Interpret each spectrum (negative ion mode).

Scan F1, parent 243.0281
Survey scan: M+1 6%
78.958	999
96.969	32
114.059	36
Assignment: C6H12O8P-; most likely C6H13O8P as [M-H]-. No structure assigned. Eluted at 429 s.
Peak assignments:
  78.958 O3P-

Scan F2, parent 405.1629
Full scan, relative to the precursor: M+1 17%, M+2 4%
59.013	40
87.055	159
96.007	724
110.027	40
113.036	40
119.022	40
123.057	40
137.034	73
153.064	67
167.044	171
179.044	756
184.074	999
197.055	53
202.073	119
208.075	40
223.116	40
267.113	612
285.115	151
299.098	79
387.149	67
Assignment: C15H25N4O9-; most likely C15H26N4O9 as [M-H]-. No structure assigned. Eluted at 431 s.
Ranked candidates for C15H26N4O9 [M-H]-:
  CC(=O)NC1C(NC(=O)CC(NC(=O)C(C)N)C(=O)O)OC(CO)C(O)C1O (in silico): 19%
  not listed: 81%
Peak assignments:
  387.149 C15H23N4O8- (H2O lost)
  299.098 C11H15N4O6-
  202.073 C8H12NO5-
  197.055 C8H9N2O4-
  137.034 C6H5N2O2-
  123.057 C6H7N2O-
  113.036 C4H5N2O2-
  87.055 C3H7N2O-
  59.013 C2H3O2-

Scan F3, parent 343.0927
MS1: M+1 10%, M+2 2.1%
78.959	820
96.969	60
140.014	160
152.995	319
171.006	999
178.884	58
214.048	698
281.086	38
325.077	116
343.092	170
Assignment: C10H20N2O9P-; most likely C10H21N2O9P as [M-H]-. No structure assigned. Class: Carboxylic acids and derivatives. Eluted at 432 s.
Ranked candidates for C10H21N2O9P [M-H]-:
  NC(CCC(=O)NCCOP(=O)(O)OCC(O)CO)C(=O)O (in silico): 20%
  NC(=O)CCC(NCCOP(=O)(O)OCC(O)CO)C(=O)O (in silico): 3%
  not listed: 77%
Peak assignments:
  343.092 C10H20N2O9P- (precursor)
  214.048 C5H13NO6P-
  171.006 C3H8O6P-
  96.969 H2O4P-
  78.959 O3P-

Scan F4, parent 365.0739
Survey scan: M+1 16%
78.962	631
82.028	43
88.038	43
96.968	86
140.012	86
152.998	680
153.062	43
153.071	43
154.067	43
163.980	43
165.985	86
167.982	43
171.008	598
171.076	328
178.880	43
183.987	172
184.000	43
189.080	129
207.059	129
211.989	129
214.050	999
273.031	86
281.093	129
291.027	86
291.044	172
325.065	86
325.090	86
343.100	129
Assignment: C10H19N2NaO9P-; most likely C10H21N2O9P as [M+Na-2H]-. No structure assigned. Another ion of the same compound would help confirm this. Eluted at 432 s.
Peak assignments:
  325.065 C9H19NaO9P- (CN2 lost)
  214.050 C5H13NO6P-
  207.059 C4H12N2NaO6-
  183.987 C4H3NNaO6-
  167.982 C4H4NNaO3P-
  82.028 C2H5NNaO-

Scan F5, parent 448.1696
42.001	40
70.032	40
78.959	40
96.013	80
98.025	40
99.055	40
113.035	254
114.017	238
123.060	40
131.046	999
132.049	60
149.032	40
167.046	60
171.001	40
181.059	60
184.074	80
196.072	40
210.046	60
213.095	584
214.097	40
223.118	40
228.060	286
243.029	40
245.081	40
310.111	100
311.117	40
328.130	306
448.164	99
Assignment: C16H26N5O10-; most likely C16H27N5O10 as [M-H]-. No structure assigned. Eluted at 432 s.
Peak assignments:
  448.164 C16H26N5O10- (precursor)
  223.118 C9H19O6-
  196.072 C8H10N3O3-
  167.046 C7H7N2O3-
  131.046 C4H7N2O3-
  113.035 C4H5N2O2-
  98.025 C4H4NO2-

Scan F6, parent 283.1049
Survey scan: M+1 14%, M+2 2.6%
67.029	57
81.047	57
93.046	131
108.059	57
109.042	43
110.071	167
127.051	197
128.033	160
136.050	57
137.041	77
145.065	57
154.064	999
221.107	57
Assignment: C11H15N4O5-; most likely C11H16N4O5 as [M-H]-. No structure assigned. Class: Carboxylic acids and derivatives. Eluted at 433 s.
Ranked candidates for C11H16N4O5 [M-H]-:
  gamma-Glu-His, NC(CCC(=O)NC(Cc1cnc[nH]1)C(=O)O)C(=O)O: 50%
  not listed: 50%
Peak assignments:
  136.050 C6H6N3O-
  127.051 C5H7N2O2-
  110.071 C5H8N3-
  109.042 C5H5N2O-
  93.046 C5H5N2-
  81.047 C4H5N2-
  67.029 C3H3N2-

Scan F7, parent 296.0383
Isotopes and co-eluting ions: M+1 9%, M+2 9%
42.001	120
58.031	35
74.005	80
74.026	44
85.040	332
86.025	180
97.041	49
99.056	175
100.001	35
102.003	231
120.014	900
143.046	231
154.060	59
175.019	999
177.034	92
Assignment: The ion is C8H14N3O5S2-. Class: Carboxylic acids and derivatives. Eluted at 434 s.
Peak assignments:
  177.034 C5H9N2O3S-
  175.019 C5H7N2O3S-
  143.046 C5H7N2O3-
  102.003 C3H4NOS-
  99.056 C4H7N2O-
  97.041 C4H5N2O-
  86.025 C3H4NO2-
  85.040 C3H5N2O-
  74.026 C2H4NO2-

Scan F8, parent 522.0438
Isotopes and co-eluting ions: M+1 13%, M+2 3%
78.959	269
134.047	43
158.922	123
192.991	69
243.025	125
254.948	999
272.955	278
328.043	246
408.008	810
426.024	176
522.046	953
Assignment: C15H18N5O12P2-; most likely C15H19N5O12P2 as [M-H]-. No structure assigned. Eluted at 436 s.
Ranked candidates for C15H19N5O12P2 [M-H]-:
  Nc1ncnc2c1ncn2C1OC(COP(=O)(O)OP(=O)(O)OCC2C=CC(=O)O2)C(O)C1O (in silico): 16%
  not listed: 84%
Peak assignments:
  522.046 C15H18N5O12P2- (precursor)
  426.024 C10H14N5O10P2- (C5H4O2 lost)
  78.959 O3P-

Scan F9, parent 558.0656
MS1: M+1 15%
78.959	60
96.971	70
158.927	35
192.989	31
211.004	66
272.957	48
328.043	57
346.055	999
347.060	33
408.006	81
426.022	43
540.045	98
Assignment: [M-H]-, C15H23N5O14P2, Nc1ncnc2c1ncn2C1OC(COP(=O)(O)OP(=O)(O)OCC(O)C(O)C(O)C=O)C(O)C1O, Adenosine 5'-diphosphoribose [level 2]. Eluted at 436 s.
Peak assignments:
  426.022 C10H14N5O10P2-
  96.971 H2O4P- dihydrogen phosphate
  78.959 O3P- metaphosphate

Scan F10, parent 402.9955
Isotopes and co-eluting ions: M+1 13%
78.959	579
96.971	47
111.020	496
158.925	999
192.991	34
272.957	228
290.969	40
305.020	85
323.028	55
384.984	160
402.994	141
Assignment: Neutral formula C9H14N2O12P2 ([M-H]-); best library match Uridine 5'-diphosphate, SMILES O=c1ccn(C2OC(COP(=O)(O)OP(=O)(O)O)C(O)C2O)c(=O)[nH]1. No standard was run, so an isomer is possible. Eluted at 443 s.
Peak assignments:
  402.994 C9H13N2O12P2- (precursor)
  384.984 C9H11N2O11P2- (H2O lost)
  323.028 C9H12N2O9P- from *OP(=O)(O)OCC1OC(n2ccc(=O)[nH]c2=O)C(O)C1O
  305.020 C9H10N2O8P- from *P(=O)(O)OCC1OC(n2ccc(=O)[nH]c2=O)C(O)C1O
  192.991 C5H6O6P-
  111.020 C4H3N2O2- from *n1ccc(=O)[nH]c1=O
  96.971 H2O4P- dihydrogen phosphate
  78.959 O3P- metaphosphate

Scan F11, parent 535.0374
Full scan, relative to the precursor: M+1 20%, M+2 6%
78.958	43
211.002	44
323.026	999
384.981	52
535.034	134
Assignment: C14H21N2O16P2-; most likely C14H22N2O16P2 as [M-H]-. No structure assigned. Eluted at 445 s.
Ranked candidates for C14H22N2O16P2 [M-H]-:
  UDP-xylose, O=c1nc(O)ccn1C1OC(COP(=O)(O)OP(=O)(O)OC2OCC(O)C(O)C2O)C(O)C1O: 30%
  O=c1ccn(C2OC(COP(=O)(O)OP(=O)(O)OC3OC(CO)C(O)C3O)C(O)C2O)c(=O)[nH]1: 21%
  Uridine 5'-(alpha-apio-furanosyl pyrophosphate), O=c1ccn(C2OC(COP(=O)(O)OP(=O)(O)OC3OCC(O)(CO)C3O)C(O)C2O)c(=O)[nH]1: 7%
  O=c1ccn(C2OC(COP(=O)(O)OP(=O)(O)OCC3OC(O)C(O)C3O)C(O)C2O)c(=O)[nH]1: 3%
  not listed: 39%
Peak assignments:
  535.034 C14H21N2O16P2- (precursor)
  78.958 O3P-

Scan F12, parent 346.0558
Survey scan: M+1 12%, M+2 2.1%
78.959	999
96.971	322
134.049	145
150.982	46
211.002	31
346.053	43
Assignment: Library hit: adenosine 5'-monophosphate; C10H14N5O7P; [M-H]-; Nc1ncnc2c1ncn2C1OC(COP(=O)(O)O)C(O)C1O. Alternative with the same formula: 2'-Deoxyguanosine 5'-monophosphate (Nc1nc(=O)c2ncn(C3CC(O)C(COP(=O)(O)O)O3)c2[nH]1). Eluted at 448 s.
Peak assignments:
  346.053 C10H13N5O7P- (precursor)
  96.971 H2O4P-
  78.959 O3P-

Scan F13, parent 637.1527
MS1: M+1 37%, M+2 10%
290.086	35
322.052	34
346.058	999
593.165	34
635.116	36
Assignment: C21H30N6O15P-; most likely C21H31N6O15P as [M-H]-. No structure assigned. Eluted at 450 s.
Ranked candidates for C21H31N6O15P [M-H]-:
  CC(=O)NC1C(O)CC(OP(=O)(O)OCC2OC(n3cnc4c(N)ncnc43)C(O)C2O)(C(=O)O)OC1C(O)C(O)CO (in silico): 17%
  not listed: 83%

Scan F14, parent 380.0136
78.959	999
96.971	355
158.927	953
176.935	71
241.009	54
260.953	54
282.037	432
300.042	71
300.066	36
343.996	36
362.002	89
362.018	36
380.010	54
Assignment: The ion is C8H16NO12P2-. Eluted at 452 s.
Peak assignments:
  362.002 C8H14NO11P2- (H2O lost)
  282.037 C8H13NO8P- (H3PO4 lost)
  96.971 H2O4P-
  78.959 O3P-

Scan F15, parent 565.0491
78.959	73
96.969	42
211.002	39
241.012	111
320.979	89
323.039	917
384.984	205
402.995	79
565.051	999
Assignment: Level 3: C15H24N2O17P2 | [M-H]- | Uridine diphosphate glucose or isomer | O=c1ccn(C2OC(COP(=O)(O)OP(=O)(O)OC3OC(CO)C(O)C(O)C3O)C(O)C2O)c(=O)[nH]1. Eluted at 456 s.
Peak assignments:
  565.051 C15H23N2O17P2- (precursor)
  96.969 H2O4P-
  78.959 O3P-

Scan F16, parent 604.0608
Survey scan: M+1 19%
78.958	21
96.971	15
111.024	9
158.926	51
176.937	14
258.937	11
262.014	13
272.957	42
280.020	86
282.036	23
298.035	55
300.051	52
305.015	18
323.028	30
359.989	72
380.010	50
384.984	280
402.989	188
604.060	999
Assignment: C17H24N3O17P2-; most likely C17H25N3O17P2 as [M-H]-. No structure assigned. Eluted at 458 s.
Ranked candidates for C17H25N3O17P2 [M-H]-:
  CC(=O)NC1C(OP(=O)(O)OP(=O)(O)OCC2OC(n3ccc(=O)[nH]c3=O)C(O)C2O)OC(CO)C(=O)C1O (in silico): 20%
  not listed: 80%
Peak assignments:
  604.060 C17H24N3O17P2- (precursor)
  96.971 H2O4P-
  78.958 O3P-

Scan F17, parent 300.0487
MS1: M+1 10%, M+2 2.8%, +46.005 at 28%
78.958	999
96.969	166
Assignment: The ion is C8H15NO9P-. Class: Organooxygen compounds. May be an in-source fragment. Eluted at 460 s.
Peak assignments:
  96.969 H2O4P-
  78.958 O3P-

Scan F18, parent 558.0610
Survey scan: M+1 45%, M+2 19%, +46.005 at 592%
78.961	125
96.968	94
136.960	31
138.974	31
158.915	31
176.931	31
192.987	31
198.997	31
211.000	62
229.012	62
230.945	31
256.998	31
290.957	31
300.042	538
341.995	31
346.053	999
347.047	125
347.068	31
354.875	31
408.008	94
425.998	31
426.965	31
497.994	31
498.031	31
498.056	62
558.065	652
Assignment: Tentative: Adenosine 5'-diphosphoribose (C15H23N5O14P2, [M-H]-), Nc1ncnc2c1ncn2C1OC(COP(=O)(O)OP(=O)(O)OCC2OC(O)C(O)C2O)C(O)C1O, or a close isomer. Alternative with the same formula: Nc1ncnc2c1ncn2C1OC(COP(=O)(O)OP(=O)(O)OCC(O)C(O)C(O)C=O)C(O)C1O. Eluted at 460 s.

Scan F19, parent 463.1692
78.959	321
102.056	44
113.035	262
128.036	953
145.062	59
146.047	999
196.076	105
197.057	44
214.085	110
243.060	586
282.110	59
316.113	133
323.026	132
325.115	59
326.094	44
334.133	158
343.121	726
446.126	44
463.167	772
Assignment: C17H27N4O11-; most likely C17H28N4O11 as [M-H]-. No structure assigned. Eluted at 461 s.
Ranked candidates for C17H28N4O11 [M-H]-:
  CC(=O)NC1C(NC(=O)CC(N)C(=O)NC(CCC(=O)O)C(=O)O)OC(CO)C(O)C1O (in silico): 11%
  not listed: 89%
Peak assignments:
  463.167 C17H27N4O11- (precursor)
  316.113 C12H18N3O7-
  282.110 C12H16N3O5-
  197.057 C8H9N2O4-
  196.076 C13H10NO-
  146.047 C5H8NO4-
  145.062 C5H9N2O3-
  128.036 C5H6NO3-
  113.035 C4H5N2O2-
  102.056 C4H8NO2-

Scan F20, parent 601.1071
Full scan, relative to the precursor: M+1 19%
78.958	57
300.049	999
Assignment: The ion is C16H31N2O18P2-. Class: Organooxygen compounds. Eluted at 461 s.
Peak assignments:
  78.958 O3P-

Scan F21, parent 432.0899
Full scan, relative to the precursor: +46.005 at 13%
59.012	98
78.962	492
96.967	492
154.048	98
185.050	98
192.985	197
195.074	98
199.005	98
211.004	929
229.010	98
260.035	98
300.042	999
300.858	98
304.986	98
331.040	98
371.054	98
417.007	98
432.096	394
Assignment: C13H23NO13P-; most likely C13H24NO13P as [M-H]-. No structure assigned. Eluted at 461 s.
Peak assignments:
  331.040 C9H16O11P-
  229.010 C5H10O8P-

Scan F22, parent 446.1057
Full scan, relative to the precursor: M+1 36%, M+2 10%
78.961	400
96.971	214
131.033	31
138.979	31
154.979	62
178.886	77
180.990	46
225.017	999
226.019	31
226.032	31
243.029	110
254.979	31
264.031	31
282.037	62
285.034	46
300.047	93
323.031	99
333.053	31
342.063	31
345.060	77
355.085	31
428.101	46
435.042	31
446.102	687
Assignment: C14H25NO13P-; most likely C14H26NO13P as [M-H]-. No structure assigned. Eluted at 462 s.
Peak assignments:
  446.102 C14H25NO13P- (precursor)
  345.060 C10H18O11P-
  300.047 C8H15NO9P-
  282.037 C8H13NO8P-
  180.990 C4H6O6P-
  96.971 H2O4P-

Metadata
Organism: Homo sapiens
Mass spectrometer: ABI Sciex 6600 TripleTOF
Genotype: circLARP2 knockout
Material: Cultured cells
Strain: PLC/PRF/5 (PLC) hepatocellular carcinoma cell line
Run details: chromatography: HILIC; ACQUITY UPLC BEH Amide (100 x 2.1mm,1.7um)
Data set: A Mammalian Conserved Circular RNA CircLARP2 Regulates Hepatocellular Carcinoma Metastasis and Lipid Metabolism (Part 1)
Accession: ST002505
